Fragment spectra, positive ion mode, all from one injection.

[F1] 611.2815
329.1701 2
421.1971 12 C24H30NaO5+
491.2379 3 C28H36NaO6+
509.2489 2 C28H38NaO7+
517.2517 2
531.2699 28 C31H40NaO6+ (loss of CH4O4)
549.2800 20 C31H42NaO7+ (loss of CH2O3)
593.2697 31 C32H42NaO9+ (loss of H2O)
611.2784 100 precursor
-> Likely formula C32H44O10 ([M+Na]+, ion C32H44NaO10+). Estimated probability 0.99. It comes off at 9.7 min.

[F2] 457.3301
81.0699 81 C6H9+
83.0854 42 C6H11+
93.0697 52 C7H9+
95.0853 100 C7H11+
97.1010 42 C7H13+
105.0697 52 C8H9+
107.0852 74 C8H11+
109.1010 89 C8H13+
119.0851 51 C9H11+
121.1008 53
123.0802 41 C8H11O+
123.1163 50 C9H15+
133.1007 49
135.1165 44 C10H15+
145.1007 44
157.1007 50 C12H13+
159.1165 48 C12H15+
439.3295 51
-> Composition C29H45O4+; not identified further. Estimated probability 0.97. It comes off at 9.7 min.

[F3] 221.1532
105.0696 3 C8H9+
107.0852 3 C8H11+
119.0851 5 C9H11+
121.1009 2
133.1007 7
135.1163 2 C10H15+ (loss of C4H6O2)
145.1007 3
147.0799 2 C10H11O+ (loss of C4H10O)
147.1163 12 C11H15+ (loss of C3H6O2)
151.0749 4 C9H11O2+ (loss of C5H10)
161.1320 23 C12H17+ (loss of C2H4O2)
163.1112 2 C11H15O+ (loss of C3H6O)
165.0905 2 C10H13O2+ (loss of C4H8)
175.1476 2 C13H19+ (loss of CH2O2)
179.1424 2 C12H19O+ (loss of C2H2O)
189.1267 7 C13H17O+ (loss of CH4O)
203.1423 2 C14H19O+ (loss of H2O)
221.1530 100 precursor
-> Composition C14H21O2+; not identified further. Estimated probability 1.00. It comes off at 9.6 min.

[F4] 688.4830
103.0751 14 C5H11O2+
117.0906 16 C6H13O2+
131.0698 100 C6H11O3+
175.1323 5 C9H19O3+
189.1116 6 C9H17O4+
-> Likely formula C33H66O13 ([M+NH4]+, ion C33H70NO13+). Estimated probability 0.98. It comes off at 9.5 min.
Ranked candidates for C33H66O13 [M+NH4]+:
  CC(O)COC(C)COC(C)COC(C)COC(C)COC(C)COC(C)COC(C)COC(C)COC(C)COC(C)C(=O)O (in silico) 0.12
  CC(O)COC(C)COC(C)COC(C)COC(C)COC(C)COC(C)COC(C)COC(C)COC(C)COCCC(=O)O 0.06
  other 0.82

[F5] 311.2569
79.0541 58 C6H7+
81.0698 57 C6H9+
83.0854 38 C6H11+
93.0696 27 C7H9+
95.0852 45 C7H11+
97.1009 100 C7H13+
107.0852 71 C8H11+
109.1008 29 C8H13+
121.1008 25
125.0957 70 C8H13O+
129.0905 35
135.1163 55 C10H15+
153.1269 53 C10H17O+
173.1320 29
207.1737 38
275.2357 56 C19H31O+ (loss of 2 H2O)
293.2459 44 C19H33O2+ (loss of H2O)
311.2565 48 precursor
-> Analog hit: FA 20:2 | [M+H]+ | delta +1.9793 | +O -CH2. Formula C19H34O3, [M+H]+. The formula is firmer than the structure. It comes off at 9.9 min.

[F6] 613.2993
79.0543 45 C6H7+
91.0541 86 C7H7+
93.0695 70 C7H9+
95.0488 65 C6H7O+
105.0698 71 C8H9+
107.0851 40 C8H11+
117.0697 61 C9H9+
119.0851 49 C9H11+
121.0642 59 C8H9O+
129.0692 46 C10H9+
131.0854 64 C10H11+
143.0851 80 C11H11+
145.0645 84 C10H9O+
167.0849 50 C13H11+
181.1010 45 C14H13+
237.1272 61 C17H17O+
535.2662 72 C32H39O7+ (loss of C2H6O3)
595.2869 100 C34H43O9+ (loss of H2O)
-> Likely formula C34H44O10 ([M+H]+, ion C34H45O10+). Estimated probability 0.86. It comes off at 9.6 min.

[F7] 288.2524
88.0755 50 C4H10NO+
95.0853 5 C7H11+
106.0860 100 C4H12NO2+
148.1115 13
216.1375 6
227.1999 23 C14H27O2+ (loss of C2H7NO)
270.1842 6
288.2509 17 precursor
-> Level 3: C16H33NO3 | [M+H]+ | Lauryl diethanolamide or isomer | CCCCCCCCCCCC(=O)N(CCO)CCO The spectrum does not place double bonds or branches. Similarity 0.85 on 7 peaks. It comes off at 9.7 min.

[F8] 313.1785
81.0697 15 C6H9+
83.0490 18 C5H7O+
95.0853 19 C7H11+
107.0852 14 C8H11+
109.1008 20 C8H13+
121.1008 15
123.1164 18 C9H15+
133.1006 11
169.1006 25 C13H13+
183.1155 13 C14H15+
197.0954 14 C14H13O+
211.1108 14 C15H15O+
225.1631 12 C17H21+ (loss of C3H4O3)
229.1218 40 C15H17O2+ (loss of C5H8O)
253.1572 35 C18H21O+ (loss of C2H4O2)
267.1733 15 C19H23O+ (loss of CH2O2)
295.1693 25 C20H23O2+ (loss of H2O)
313.1778 100 precursor
-> Composition C20H25O3+; not identified further. Estimated probability 1.00. It comes off at 9.5 min.

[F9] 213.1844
79.0542 10 C6H7+
81.0698 50 C6H9+
83.0855 15 C6H11+
85.0646 13 C5H9O+
93.0697 21 C7H9+
95.0852 63 C7H11+
99.0801 11 C6H11O+
105.0696 10 C8H9+
107.0852 25 C8H11+
109.1008 24 C8H13+
119.0851 13
121.1008 33
123.1167 12 C9H15+ (loss of C4H10O2)
135.1163 24 C10H15+ (loss of C3H10O2)
137.1318 11 C10H17+ (loss of C3H8O2)
157.1008 15
177.1632 25 C13H21+ (loss of 2 H2O)
213.1844 100 precursor
-> Composition C13H25O2+; not identified further. Estimated probability 1.00. It comes off at 9.6 min.

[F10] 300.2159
81.0699 13 C6H9+
91.0540 14 C7H7+
95.0855 13 C7H11+
97.0647 12 C6H9O+
105.0696 11 C8H9+
109.1009 22 C8H13+
133.1009 19
135.1164 24 C10H15+
159.1158 11 C12H15+
165.1270 20 C11H17O+
169.1215 22 C10H17O2+
181.1216 55 C11H17O2+
219.1736 29 C15H23O+ (loss of CH7NO3)
237.1830 11
247.1682 44 C16H23O2+ (loss of 2 H2O + NH3)
259.1294 37
265.1788 96 C16H25O3+ (loss of H2O + NH3)
283.1897 100 C16H27O4+ (loss of NH3)
-> Likely formula C16H26O4 ([M+NH4]+, ion C16H30NO4+). Estimated probability 0.95. It comes off at 9.4 min.

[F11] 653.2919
421.1974 12 C24H30NaO5+
491.2395 6 C28H36NaO6+
531.2698 73 C31H40NaO6+
549.2801 52 C31H42NaO7+
635.2803 10 C34H44NaO10+ (loss of H2O)
653.2901 100 precursor
-> Likely formula C34H46O11 ([M+Na]+, ion C34H46NaO11+). Estimated probability 0.94. It comes off at 9.6 min.

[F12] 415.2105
81.0697 8 C6H9+
85.0645 6 C5H9O+
93.0697 7 C7H9+
95.0489 5 C6H7O+
95.0854 10 C7H11+
105.0694 7 C8H9+
107.0852 11 C8H11+
109.0644 6 C7H9O+
109.1009 11 C8H13+
119.0852 100 C9H11+
121.1013 7
133.1006 6
135.0798 9 C9H11O+
145.1009 7
159.1169 6 C12H15+
329.2284 12
397.2315 7
415.2048 18
-> Composition C24H31O6+; not identified further. Estimated probability 0.94. It comes off at 9.7 min.

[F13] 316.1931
95.0852 5 C7H11+
102.0911 4 C5H12NO+
105.0332 9 C7H5O+
106.0364 5
113.0416 5 C6H9S+
127.0572 8 C7H11S+
135.1163 10 C10H15+
138.1272 13 C9H16N+
149.0593 31 C9H9O2+
150.0627 31
157.1040 5 C9H17S+
169.1040 94 C10H17S+
186.1304 25 C10H20NS+
215.1095 100 C11H19O2S+
232.1359 56 C11H22NO2S+ (loss of C5H8O)
270.1876 12 C15H28NOS+ (loss of CH2O2)
298.1848 5
316.1936 6 precursor
-> Likely formula C16H29NO3S ([M+H]+, ion C16H30NO3S+). Estimated probability 0.93. It comes off at 9.9 min.

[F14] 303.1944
81.0698 10 C6H9+
93.0696 11 C7H9+
95.0488 9 C6H7O+
95.0852 15 C7H11+
107.0853 14 C8H11+
119.0852 13 C9H11+
121.1007 10
123.0801 18 C8H11O+
133.1007 14
135.1165 10 C10H15+
151.0750 25 C9H11O2+
159.1164 12 C12H15+
161.0957 13 C11H13O+
179.1061 12 C11H15O2+
189.1266 10 C13H17O+
207.1372 14 C13H19O2+ (loss of C6H8O)
285.1842 17 C19H25O2+ (loss of H2O)
303.1946 100 precursor
-> Composition C19H27O3+; not identified further. Estimated probability 1.00. It comes off at 9.5 min.

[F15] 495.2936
83.0490 14 C5H7O+
95.0851 17 C7H11+
107.0854 13 C8H11+
109.0647 13 C7H9O+
109.1010 33 C8H13+
113.0596 12 C6H9O2+
119.0855 12 C9H11+
121.1007 13
147.1160 12 C11H15+
149.0958 15 C10H13O+
153.0905 41 C9H13O2+
181.0861 13 C10H13O3+
189.1264 13 C13H17O+
357.2053 19
395.2578 14 C26H35O3+
423.2518 23 C27H35O4+ (loss of H8O4)
441.2621 100 C27H37O5+ (loss of 3 H2O)
459.2735 25 C27H39O6+ (loss of 2 H2O)
-> Composition C27H43O8+; not identified further. Estimated probability 0.99. It comes off at 9.5 min.

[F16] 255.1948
81.0698 41 C6H9+
83.0853 19 C6H11+
93.0698 18 C7H9+
95.0852 51 C7H11+
97.0643 20 C6H9O+
107.0853 35 C8H11+
109.1010 44 C8H13+
119.0852 27 C9H11+
121.1007 32
123.1164 27 C9H15+
135.1165 31 C10H15+
145.1006 24
149.1321 22 C11H17+
191.1789 18 C14H23+ (loss of CH2O2 + H2O)
197.1325 20
201.1630 34 C15H21+ (loss of 3 H2O)
219.1745 22 C15H23O+ (loss of 2 H2O)
237.1841 100 C15H25O2+ (loss of H2O)
-> Composition C15H27O3+; not identified further. Estimated probability 0.95. It comes off at 9.7 min.

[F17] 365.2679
81.0697 39 C6H9+
95.0852 44 C7H11+
97.1009 79 C7H13+
105.0696 38 C8H9+
107.0852 39 C8H11+
109.1010 43 C8H13+
119.0852 46 C9H11+
121.1008 38
131.0851 40 C10H11+
133.1007 26
145.1007 43
159.1166 42 C12H15+
161.1321 41 C12H17+
171.1161 27 C13H15+
173.1319 100 C13H17+
185.1320 39 C14H17+
329.2457 48 C22H33O2+ (loss of 2 H2O)
365.2662 50 precursor
-> Composition C22H37O4+; not identified further. Estimated probability 1.00. It comes off at 9.8 min.

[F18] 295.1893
81.0698 33 C6H9+
93.0695 28 C7H9+
95.0853 53 C7H11+
99.0438 33 C5H7O2+
107.0851 39 C8H11+
109.1010 39 C8H13+
119.0852 30 C9H11+
121.1008 33
123.0799 26 C8H11O+
123.1164 23 C9H15+
133.1008 28
165.0908 26 C10H13O2+
203.1421 29 C14H19O+ (loss of C3H8O3)
259.1689 28 C17H23O2+ (loss of 2 H2O)
263.1634 100 C16H23O3+ (loss of CH4O)
277.1790 46 C17H25O3+ (loss of H2O)
277.2148 41
295.1905 31 precursor
-> Composition C17H27O4+; not identified further. Estimated probability 0.95. It comes off at 9.8 min.

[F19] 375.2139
273.1814 7 C16H26NaO2+
313.2123 32 C19H30NaO2+ (loss of CH2O3)
331.2231 31 C19H32NaO3+ (loss of CO2)
357.2026 3 C20H30NaO4+ (loss of H2O)
375.2121 100 precursor
-> Likely formula C20H32O5 ([M+Na]+, ion C20H32NaO5+). Estimated probability 0.97. It comes off at 9.8 min.
Ranked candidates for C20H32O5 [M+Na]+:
  Neorustmicin D, CCC1OC(=O)C(C)C(O)C(=O)CC(C)=CC(C)C(O)C(C)=CC1C 0.16
  Narbonolide, CCC1OC(=O)C(C)C(=O)C(C)C(O)C(C)CC(C)C(=O)C=CC1C 0.08
  Neorustmicin C, CCC1OC(=O)C(C)C(O)C(C)=CC(=O)CC(C)C(O)C(C)=CC1C 0.07
  other 0.69

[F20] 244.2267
81.0699 16 C6H9+
83.0853 17 C6H11+
95.0852 29 C7H11+
107.0854 9 C8H11+
109.1008 30 C8H13+
121.1007 17
123.1163 16 C9H15+
131.0490 7
135.1164 17
149.1315 8 C11H17+ (loss of C3H13NO2)
151.1481 8 C11H19+ (loss of C3H11NO2)
191.1785 32 C14H23+ (loss of 2 H2O + NH3)
202.0858 9
209.1893 6 C14H25O+ (loss of H2O + NH3)
216.1386 18
226.1819 6
227.1998 100 C14H27O2+ (loss of NH3)
244.2255 17 precursor
-> Composition C14H30NO2+; not identified further. Estimated probability 1.00. It comes off at 9.8 min.
